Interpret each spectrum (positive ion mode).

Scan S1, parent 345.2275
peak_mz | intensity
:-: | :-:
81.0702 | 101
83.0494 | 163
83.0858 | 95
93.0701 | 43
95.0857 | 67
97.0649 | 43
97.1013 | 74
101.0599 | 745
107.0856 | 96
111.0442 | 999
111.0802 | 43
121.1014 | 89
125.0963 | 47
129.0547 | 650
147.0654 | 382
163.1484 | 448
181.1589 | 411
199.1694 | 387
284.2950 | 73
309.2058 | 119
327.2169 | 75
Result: Likely formula C18H32O6 ([M+H]+, ion C18H33O6+). Confidence 0.99. Retention 576 s.
Candidates for C18H32O6 [M+H]+, with the chance of each: O=C(O)CCCCCCCCCCCOC(=O)CCCCC(=O)O (in silico): 0.12; other: 0.88
Fragment ions: m/z 81.0702 C6H9+; m/z 83.0494 C5H7O+; m/z 83.0858 C6H11+; m/z 93.0701 C7H9+; m/z 95.0857 C7H11+; m/z 97.0649 C6H9O+; m/z 97.1013 C7H13+; m/z 101.0599 C5H9O2+; m/z 107.0856 C8H11+; m/z 111.0442 C6H7O2+; m/z 111.0802 C7H11O+; m/z 121.1014 C9H13+; m/z 125.0963 C8H13O+; m/z 129.0547 C6H9O3+; m/z 147.0654 C6H11O4+; m/z 163.1484 C12H19+; m/z 181.1589 C12H21O+; m/z 199.1694 C12H23O2+; m/z 309.2058 C18H29O4+ loss of 2 H2O; m/z 327.2169 C18H31O5+ loss of H2O

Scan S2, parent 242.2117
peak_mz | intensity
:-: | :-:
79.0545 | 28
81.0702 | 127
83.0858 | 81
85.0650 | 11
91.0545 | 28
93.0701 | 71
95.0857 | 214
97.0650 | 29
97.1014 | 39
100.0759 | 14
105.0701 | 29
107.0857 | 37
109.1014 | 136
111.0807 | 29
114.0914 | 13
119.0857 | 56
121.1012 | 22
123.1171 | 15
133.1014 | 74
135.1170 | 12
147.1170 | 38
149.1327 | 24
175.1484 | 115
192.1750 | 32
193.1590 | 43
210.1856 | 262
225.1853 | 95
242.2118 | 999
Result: Composition C14H28NO2+; not identified further. Confidence 1.00. Retention 562 s.
Fragment ions: m/z 79.0545 C6H7+; m/z 81.0702 C6H9+; m/z 83.0858 C6H11+; m/z 85.0650 C5H9O+; m/z 91.0545 C7H7+; m/z 93.0701 C7H9+; m/z 95.0857 C7H11+; m/z 97.0650 C6H9O+; m/z 97.1014 C7H13+; m/z 100.0759 C5H10NO+; m/z 105.0701 C8H9+; m/z 107.0857 C8H11+; m/z 109.1014 C8H13+; m/z 111.0807 C7H11O+; m/z 114.0914 C6H12NO+; m/z 119.0857 C9H11+; m/z 121.1012 C9H13+; m/z 123.1171 C9H15+; m/z 133.1014 C10H13+; m/z 147.1170 C11H15+ loss of C3H13NO2; m/z 149.1327 C11H17+ loss of C3H11NO2; m/z 175.1484 C13H19+ loss of CH9NO2; m/z 192.1750 C13H22N+ loss of CH6O2; m/z 193.1590 C13H21O+ loss of CH7NO; m/z 210.1856 C13H24NO+ loss of CH4O; m/z 225.1853 C14H25O2+ loss of NH3; m/z 242.2118 precursor

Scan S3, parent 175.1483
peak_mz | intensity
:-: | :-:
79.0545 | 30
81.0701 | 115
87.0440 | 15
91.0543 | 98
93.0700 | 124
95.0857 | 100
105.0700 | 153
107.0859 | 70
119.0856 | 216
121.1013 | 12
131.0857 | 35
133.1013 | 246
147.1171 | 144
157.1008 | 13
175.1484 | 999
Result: Composition C13H19+; not identified further. Possibly formed in the source. Confidence 1.00. Retention 562 s.
Fragment ions: m/z 79.0545 C6H7+ loss of C7H12; m/z 81.0701 C6H9+ loss of C7H10; m/z 91.0543 C7H7+ loss of C6H12; m/z 93.0700 C7H9+ loss of C6H10; m/z 95.0857 C7H11+ loss of C6H8; m/z 105.0700 C8H9+ loss of C5H10; m/z 107.0859 C8H11+ loss of C5H8; m/z 119.0856 C9H11+ loss of C4H8; m/z 121.1013 C9H13+ loss of C4H6; m/z 131.0857 C10H11+ loss of C3H8; m/z 133.1013 C10H13+ loss of C3H6; m/z 147.1171 C11H15+ loss of C2H4; m/z 175.1484 precursor

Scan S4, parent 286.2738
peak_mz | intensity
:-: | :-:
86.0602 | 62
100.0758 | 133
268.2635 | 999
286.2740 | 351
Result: Likely formula C17H35NO2 ([M+H]+, ion C17H36NO2+). Confidence 0.89. Retention 566 s.
Fragment ions: m/z 86.0602 C4H8NO+; m/z 100.0758 C5H10NO+; m/z 268.2635 C17H34NO+ loss of H2O; m/z 286.2740 precursor

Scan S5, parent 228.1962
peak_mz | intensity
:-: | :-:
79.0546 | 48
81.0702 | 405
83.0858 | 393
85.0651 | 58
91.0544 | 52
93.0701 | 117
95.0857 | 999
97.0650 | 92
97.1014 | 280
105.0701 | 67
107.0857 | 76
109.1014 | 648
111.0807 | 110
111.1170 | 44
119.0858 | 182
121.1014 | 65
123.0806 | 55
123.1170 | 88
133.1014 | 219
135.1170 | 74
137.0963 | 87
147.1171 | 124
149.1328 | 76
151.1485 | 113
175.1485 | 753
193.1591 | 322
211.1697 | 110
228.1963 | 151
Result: Composition C13H26NO2+; not identified further. Confidence 1.00. Retention 561 s.
Fragment ions: m/z 79.0546 C6H7+; m/z 81.0702 C6H9+; m/z 83.0858 C6H11+; m/z 85.0651 C5H9O+; m/z 91.0544 C7H7+; m/z 93.0701 C7H9+; m/z 95.0857 C7H11+; m/z 97.0650 C6H9O+; m/z 97.1014 C7H13+; m/z 105.0701 C8H9+; m/z 107.0857 C8H11+; m/z 109.1014 C8H13+; m/z 111.0807 C7H11O+; m/z 111.1170 C8H15+; m/z 119.0858 C9H11+; m/z 121.1014 C9H13+; m/z 123.0806 C8H11O+; m/z 123.1170 C9H15+; m/z 133.1014 C10H13+ loss of C3H13NO2; m/z 135.1170 C10H15+ loss of C3H11NO2; m/z 147.1171 C11H15+ loss of C2H11NO2; m/z 149.1328 C11H17+ loss of C2H9NO2; m/z 151.1485 C11H19+ loss of C2H7NO2; m/z 175.1485 C13H19+ loss of 2 H2O + NH3; m/z 193.1591 C13H21O+ loss of H2O + NH3; m/z 211.1697 C13H23O2+ loss of NH3; m/z 228.1963 precursor

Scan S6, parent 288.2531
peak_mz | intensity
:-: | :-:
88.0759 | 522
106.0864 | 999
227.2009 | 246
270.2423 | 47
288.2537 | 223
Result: [M+H]+ of C16H33NO3: Lauryl diethanolamide, CCCCCCCCCCCC(=O)N(CCO)CCO, or an isomer much like it. Confidence 0.99. Retention 581 s.
Fragment ions: m/z 88.0759 C4H10NO+; m/z 106.0864 C4H12NO2+; m/z 227.2009 C14H27O2+ loss of C2H7NO; m/z 270.2423 C16H32NO2+ loss of H2O; m/z 288.2537 precursor

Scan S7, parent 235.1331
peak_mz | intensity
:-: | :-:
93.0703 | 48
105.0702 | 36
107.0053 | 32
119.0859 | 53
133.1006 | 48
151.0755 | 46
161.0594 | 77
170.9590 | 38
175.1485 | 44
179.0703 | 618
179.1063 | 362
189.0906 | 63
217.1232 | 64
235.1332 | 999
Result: Composition C14H19O3+; not identified further. Confidence 0.99. Retention 569 s.
Fragment ions: m/z 93.0703 C7H9+; m/z 105.0702 C8H9+; m/z 119.0859 C9H11+; m/z 133.1006 C10H13+; m/z 151.0755 C9H11O2+ loss of C5H8O; m/z 161.0594 C10H9O2+ loss of C4H10O; m/z 179.0703 C10H11O3+ loss of C4H8; m/z 179.1063 C11H15O2+ loss of C3H4O; m/z 189.0906 C12H13O2+ loss of C2H6O; m/z 217.1232 C14H17O2+ loss of H2O; m/z 235.1332 precursor

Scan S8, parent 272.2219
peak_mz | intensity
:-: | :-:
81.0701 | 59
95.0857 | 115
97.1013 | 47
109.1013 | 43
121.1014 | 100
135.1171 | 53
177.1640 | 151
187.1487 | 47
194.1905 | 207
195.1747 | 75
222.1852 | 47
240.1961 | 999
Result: Composition C15H30NO3+; not identified further. Confidence 1.00. Retention 580 s.
Fragment ions: m/z 81.0701 C6H9+; m/z 95.0857 C7H11+; m/z 97.1013 C7H13+; m/z 109.1013 C8H13+; m/z 121.1014 C9H13+; m/z 135.1171 C10H15+; m/z 177.1640 C13H21+ loss of C2H9NO3; m/z 187.1487 C14H19+ loss of CH11NO3; m/z 194.1905 C13H24N+ loss of C2H6O3; m/z 195.1747 C13H23O+ loss of C2H7NO2; m/z 222.1852 C14H24NO+ loss of CH6O2; m/z 240.1961 C14H26NO2+ loss of CH4O

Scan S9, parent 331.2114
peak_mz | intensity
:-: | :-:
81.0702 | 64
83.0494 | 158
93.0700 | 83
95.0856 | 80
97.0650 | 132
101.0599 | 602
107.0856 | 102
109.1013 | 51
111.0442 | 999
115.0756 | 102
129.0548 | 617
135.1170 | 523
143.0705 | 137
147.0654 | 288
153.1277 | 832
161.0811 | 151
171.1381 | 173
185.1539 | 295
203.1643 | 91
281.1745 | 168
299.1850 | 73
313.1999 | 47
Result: Composition C17H31O6+; not identified further. Confidence 1.00. Retention 589 s.
Fragment ions: m/z 81.0702 C6H9+; m/z 83.0494 C5H7O+; m/z 93.0700 C7H9+; m/z 95.0856 C7H11+; m/z 97.0650 C6H9O+; m/z 101.0599 C5H9O2+; m/z 107.0856 C8H11+; m/z 109.1013 C8H13+; m/z 111.0442 C6H7O2+; m/z 115.0756 C6H11O2+; m/z 129.0548 C6H9O3+; m/z 135.1170 C10H15+; m/z 143.0705 C7H11O3+; m/z 147.0654 C6H11O4+; m/z 153.1277 C10H17O+; m/z 161.0811 C7H13O4+; m/z 171.1381 C10H19O2+; m/z 185.1539 C11H21O2+; m/z 203.1643 C11H23O3+; m/z 281.1745 C16H25O4+ loss of CH6O2; m/z 299.1850 C16H27O5+ loss of CH4O

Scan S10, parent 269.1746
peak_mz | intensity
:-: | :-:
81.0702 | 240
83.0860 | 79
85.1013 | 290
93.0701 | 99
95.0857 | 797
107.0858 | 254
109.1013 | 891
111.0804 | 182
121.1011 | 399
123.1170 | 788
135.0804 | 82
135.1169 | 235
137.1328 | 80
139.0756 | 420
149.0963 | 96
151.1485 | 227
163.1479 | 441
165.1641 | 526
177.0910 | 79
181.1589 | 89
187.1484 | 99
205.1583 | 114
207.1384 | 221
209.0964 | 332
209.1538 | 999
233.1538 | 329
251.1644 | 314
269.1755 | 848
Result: Composition C15H25O4+; not identified further. Confidence 1.00. Retention 569 s.
Fragment ions: m/z 81.0702 C6H9+; m/z 83.0860 C6H11+; m/z 85.1013 C6H13+; m/z 93.0701 C7H9+; m/z 95.0857 C7H11+; m/z 107.0858 C8H11+; m/z 109.1013 C8H13+; m/z 111.0804 C7H11O+; m/z 121.1011 C9H13+; m/z 123.1170 C9H15+; m/z 135.0804 C9H11O+; m/z 135.1169 C10H15+; m/z 137.1328 C10H17+; m/z 139.0756 C8H11O2+; m/z 149.0963 C10H13O+; m/z 151.1485 C11H19+; m/z 163.1479 C12H19+; m/z 165.1641 C12H21+; m/z 181.1589 C12H21O+ loss of C3H4O3; m/z 187.1484 C14H19+ loss of CH6O4; m/z 205.1583 C14H21O+ loss of CH2O2 + H2O; m/z 207.1384 C13H19O2+ loss of C2H6O2; m/z 209.1538 C13H21O2+ loss of C2H4O2; m/z 233.1538 C15H21O2+ loss of 2 H2O; m/z 251.1644 C15H23O3+ loss of H2O; m/z 269.1755 precursor

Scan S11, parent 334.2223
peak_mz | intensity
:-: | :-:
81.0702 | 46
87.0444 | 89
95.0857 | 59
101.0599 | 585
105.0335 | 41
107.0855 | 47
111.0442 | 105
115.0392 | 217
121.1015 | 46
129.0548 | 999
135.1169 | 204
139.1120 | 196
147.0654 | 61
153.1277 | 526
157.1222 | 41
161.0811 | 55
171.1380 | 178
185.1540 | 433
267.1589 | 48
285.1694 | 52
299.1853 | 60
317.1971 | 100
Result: Likely formula C16H28O6 ([M+NH4]+, ion C16H32NO6+). Confidence 0.98. Retention 568 s.
Fragment ions: m/z 81.0702 C6H9+; m/z 87.0444 C4H7O2+; m/z 95.0857 C7H11+; m/z 101.0599 C5H9O2+; m/z 105.0335 C7H5O+; m/z 107.0855 C8H11+; m/z 111.0442 C6H7O2+; m/z 115.0392 C5H7O3+; m/z 121.1015 C9H13+; m/z 129.0548 C6H9O3+; m/z 135.1169 C10H15+; m/z 139.1120 C9H15O+; m/z 147.0654 C6H11O4+; m/z 153.1277 C10H17O+; m/z 157.1222 C9H17O2+; m/z 161.0811 C7H13O4+; m/z 171.1380 C10H19O2+; m/z 185.1540 C11H21O2+; m/z 267.1589 C15H23O4+ loss of CH9NO2; m/z 285.1694 C15H25O5+ loss of CH7NO; m/z 299.1853 C16H27O5+ loss of H2O + NH3; m/z 317.1971 C16H29O6+ loss of NH3

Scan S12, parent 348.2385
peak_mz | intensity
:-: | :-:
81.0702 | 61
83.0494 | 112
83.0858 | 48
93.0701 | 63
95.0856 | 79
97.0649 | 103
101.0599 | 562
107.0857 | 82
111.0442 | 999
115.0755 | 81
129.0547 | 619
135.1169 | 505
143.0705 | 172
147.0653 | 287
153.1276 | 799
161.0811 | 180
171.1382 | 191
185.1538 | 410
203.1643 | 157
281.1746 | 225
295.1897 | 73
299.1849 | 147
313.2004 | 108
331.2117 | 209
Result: Likely formula C17H30O6 ([M+NH4]+, ion C17H34NO6+). Confidence 1.00. Retention 588 s.
Fragment ions: m/z 81.0702 C6H9+; m/z 83.0494 C5H7O+; m/z 83.0858 C6H11+; m/z 93.0701 C7H9+; m/z 95.0856 C7H11+; m/z 97.0649 C6H9O+; m/z 101.0599 C5H9O2+; m/z 107.0857 C8H11+; m/z 111.0442 C6H7O2+; m/z 115.0755 C6H11O2+; m/z 129.0547 C6H9O3+; m/z 135.1169 C10H15+; m/z 143.0705 C7H11O3+; m/z 147.0653 C6H11O4+; m/z 153.1276 C10H17O+; m/z 161.0811 C7H13O4+; m/z 171.1382 C10H19O2+; m/z 185.1538 C11H21O2+; m/z 203.1643 C11H23O3+; m/z 281.1746 C16H25O4+ loss of CH9NO2; m/z 299.1849 C16H27O5+ loss of CH7NO; m/z 313.2004 C17H29O5+ loss of H2O + NH3; m/z 331.2117 C17H31O6+ loss of NH3

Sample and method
Acquired on: Q-Exactive
Study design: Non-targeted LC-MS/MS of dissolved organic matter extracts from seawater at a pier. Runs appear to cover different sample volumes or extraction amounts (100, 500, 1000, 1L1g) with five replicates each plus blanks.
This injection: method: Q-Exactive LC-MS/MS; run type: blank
Dataset: DOM Scripps Pier - 02162016
Tags: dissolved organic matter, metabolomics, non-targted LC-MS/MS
